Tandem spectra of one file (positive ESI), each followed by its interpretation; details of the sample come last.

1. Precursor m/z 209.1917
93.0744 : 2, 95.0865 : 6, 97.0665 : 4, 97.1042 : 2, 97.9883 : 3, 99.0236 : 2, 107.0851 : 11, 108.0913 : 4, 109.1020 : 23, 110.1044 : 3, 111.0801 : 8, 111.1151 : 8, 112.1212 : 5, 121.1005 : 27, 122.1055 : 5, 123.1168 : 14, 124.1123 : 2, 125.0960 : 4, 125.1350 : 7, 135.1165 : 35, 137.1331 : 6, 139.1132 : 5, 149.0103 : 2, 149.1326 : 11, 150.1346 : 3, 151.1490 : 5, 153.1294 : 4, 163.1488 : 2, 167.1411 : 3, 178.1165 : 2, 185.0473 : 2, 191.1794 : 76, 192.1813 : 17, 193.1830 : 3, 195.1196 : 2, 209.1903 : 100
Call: The ion is C14H25O+. Likely class: Fatty Acyls. Estimated probability 1.00. It comes off at 391 s.
Peak assignments: 209.1903 = C14H25O+ (precursor) | 191.1794 = C14H23+ loss of H2O | 151.1490 = C11H19+ loss of C3H6O | 149.1326 = C11H17+ loss of C3H8O | 137.1331 = C10H17+ loss of C4H8O | 135.1165 = C10H15+ loss of C4H10O | 125.0960 = C8H13O+ loss of C6H12 | 123.1168 = C9H15+ loss of C5H10O | 121.1005 = C9H13+ loss of C5H12O | 111.1151 = C8H15+ loss of C6H10O | 111.0801 = C7H11O+ loss of C7H14 | 109.1020 = C8H13+ | 107.0851 = C8H11+ | 95.0865 = C7H11+

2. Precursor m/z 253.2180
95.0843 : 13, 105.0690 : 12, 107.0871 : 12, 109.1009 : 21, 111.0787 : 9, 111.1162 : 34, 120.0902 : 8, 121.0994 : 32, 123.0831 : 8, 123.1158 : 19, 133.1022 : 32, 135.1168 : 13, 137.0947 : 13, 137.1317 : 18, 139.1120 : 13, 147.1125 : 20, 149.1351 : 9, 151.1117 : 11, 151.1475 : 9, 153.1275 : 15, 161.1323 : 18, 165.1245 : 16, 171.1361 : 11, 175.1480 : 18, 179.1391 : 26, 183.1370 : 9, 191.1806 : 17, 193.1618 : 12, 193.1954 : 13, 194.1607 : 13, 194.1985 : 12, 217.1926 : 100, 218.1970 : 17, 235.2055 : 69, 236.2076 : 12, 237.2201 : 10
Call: The ion is C16H29O2+. Estimated probability 0.99. It comes off at 403 s.
Peak assignments: 235.2055 = C16H27O+ loss of H2O | 217.1926 = C16H25+ loss of 2 H2O | 193.1954 = C14H25+ loss of C2H4O2 | 191.1806 = C14H23+ loss of C2H6O2 | 183.1370 = C11H19O2+ loss of C5H10 | 175.1480 = C13H19+ loss of C3H10O2 | 171.1361 = C10H19O2+ loss of C6H10 | 165.1245 = C11H17O+ loss of C5H12O | 153.1275 = C10H17O+ | 151.1475 = C11H19+ | 151.1117 = C10H15O+ | 139.1120 = C9H15O+ | 137.1317 = C10H17+ | 137.0947 = C9H13O+ | 135.1168 = C10H15+ | 133.1022 = C10H13+ | 123.1158 = C9H15+ | 121.0994 = C9H13+ | 111.1162 = C8H15+ | 111.0787 = C7H11O+ | 109.1009 = C8H13+ | 105.0690 = C8H9+ | 95.0843 = C7H11+

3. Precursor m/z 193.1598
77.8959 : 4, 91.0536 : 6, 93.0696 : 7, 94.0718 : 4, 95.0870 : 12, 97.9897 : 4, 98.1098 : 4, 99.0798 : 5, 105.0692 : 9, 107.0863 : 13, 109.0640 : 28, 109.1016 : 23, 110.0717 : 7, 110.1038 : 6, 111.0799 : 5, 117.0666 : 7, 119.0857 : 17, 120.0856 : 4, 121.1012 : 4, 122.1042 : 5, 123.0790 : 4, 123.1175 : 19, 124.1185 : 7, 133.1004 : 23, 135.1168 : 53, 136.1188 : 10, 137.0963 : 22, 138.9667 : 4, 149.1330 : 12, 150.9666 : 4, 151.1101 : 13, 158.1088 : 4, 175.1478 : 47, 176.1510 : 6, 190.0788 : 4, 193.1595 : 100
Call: The ion is C13H21O+. Estimated probability 1.00. It comes off at 344 s.
Peak assignments: 193.1595 = C13H21O+ (precursor) | 175.1478 = C13H19+ loss of H2O | 151.1101 = C10H15O+ loss of C3H6 | 149.1330 = C11H17+ loss of C2H4O | 137.0963 = C9H13O+ loss of C4H8 | 135.1168 = C10H15+ loss of C3H6O | 133.1004 = C10H13+ loss of C3H8O | 123.1175 = C9H15+ loss of C4H6O | 123.0790 = C8H11O+ loss of C5H10 | 121.1012 = C9H13+ loss of C4H8O | 119.0857 = C9H11+ loss of C4H10O | 111.0799 = C7H11O+ loss of C6H10 | 109.1016 = C8H13+ loss of C5H8O | 109.0640 = C7H9O+ loss of C6H12 | 107.0863 = C8H11+ loss of C5H10O | 105.0692 = C8H9+ loss of C5H12O | 99.0798 = C6H11O+ loss of C7H10 | 93.0696 = C7H9+ | 91.0536 = C7H7+
Structure candidates for C13H20O [M+H]+, most likely first: pseudoionone, CC(=O)C=CC=C(C)CCC=C(C)C 0.16 | Ionone, CC(=O)C=CC1C(C)=CCCC1(C)C 0.09 | none of these 0.75

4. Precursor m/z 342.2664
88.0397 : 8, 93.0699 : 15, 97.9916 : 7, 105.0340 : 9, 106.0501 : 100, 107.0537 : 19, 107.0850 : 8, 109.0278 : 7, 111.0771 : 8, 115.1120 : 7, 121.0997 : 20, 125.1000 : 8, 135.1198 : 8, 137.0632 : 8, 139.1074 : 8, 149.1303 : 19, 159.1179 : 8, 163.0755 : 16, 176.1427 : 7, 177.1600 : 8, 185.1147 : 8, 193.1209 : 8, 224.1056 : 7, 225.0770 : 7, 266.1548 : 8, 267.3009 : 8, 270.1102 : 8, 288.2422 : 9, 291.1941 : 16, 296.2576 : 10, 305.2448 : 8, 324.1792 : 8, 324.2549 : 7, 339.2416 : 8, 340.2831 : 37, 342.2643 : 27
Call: The ion is C19H36NO4+. Estimated probability 0.91. It comes off at 331 s.
Peak assignments: 342.2643 = C19H36NO4+ (precursor) | 324.2549 = C19H34NO3+ loss of H2O | 296.2576 = C18H34NO2+ loss of CH2O2 | 185.1147 = C10H17O3+ | 176.1427 = C12H18N+ | 163.0755 = C10H11O2+ | 149.1303 = C11H17+ | 121.0997 = C9H13+ | 115.1120 = C7H15O+ | 109.0278 = C6H5O2+ | 107.0850 = C8H11+ | 106.0501 = C3H8NO3+ | 105.0340 = C7H5O+ | 93.0699 = C7H9+ | 88.0397 = C3H6NO2+

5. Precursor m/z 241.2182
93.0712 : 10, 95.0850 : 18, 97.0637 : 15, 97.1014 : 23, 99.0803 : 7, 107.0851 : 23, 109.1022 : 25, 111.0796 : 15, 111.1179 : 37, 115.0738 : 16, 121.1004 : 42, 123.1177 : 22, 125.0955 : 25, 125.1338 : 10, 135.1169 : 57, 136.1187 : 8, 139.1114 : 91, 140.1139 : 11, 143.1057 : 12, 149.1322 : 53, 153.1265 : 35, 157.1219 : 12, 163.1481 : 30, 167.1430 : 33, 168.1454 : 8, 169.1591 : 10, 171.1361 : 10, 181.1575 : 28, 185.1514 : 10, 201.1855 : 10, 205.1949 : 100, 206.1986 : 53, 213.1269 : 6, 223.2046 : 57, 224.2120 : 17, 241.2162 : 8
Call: Ion C15H29O2+, likely [M+H]+ of C15H28O2; structure open. Estimated probability 0.91. It comes off at 408 s.
Peak assignments: 241.2162 = C15H29O2+ (precursor) | 223.2046 = C15H27O+ loss of H2O | 205.1949 = C15H25+ loss of 2 H2O | 201.1855 = C12H25O2+ loss of C3H4 | 185.1514 = C11H21O2+ loss of C4H8 | 181.1575 = C12H21O+ loss of C3H8O | 171.1361 = C10H19O2+ loss of C5H10 | 169.1591 = C11H21O+ loss of C4H8O | 167.1430 = C11H19O+ loss of C4H10O | 163.1481 = C12H19+ loss of C3H10O2 | 157.1219 = C9H17O2+ loss of C6H12 | 153.1265 = C10H17O+ loss of C5H12O | 143.1057 = C8H15O2+ loss of C7H14 | 139.1114 = C9H15O+ | 125.0955 = C8H13O+ | 123.1177 = C9H15+ | 121.1004 = C9H13+ | 115.0738 = C6H11O2+ | 111.1179 = C8H15+ | 111.0796 = C7H11O+ | 109.1022 = C8H13+ | 107.0851 = C8H11+ | 99.0803 = C6H11O+ | 97.1014 = C7H13+ | 97.0637 = C6H9O+ | 95.0850 = C7H11+ | 93.0712 = C7H9+

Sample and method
Organism or sample type: Homo sapiens
Acquired on: maXis
Material: skin swab
Data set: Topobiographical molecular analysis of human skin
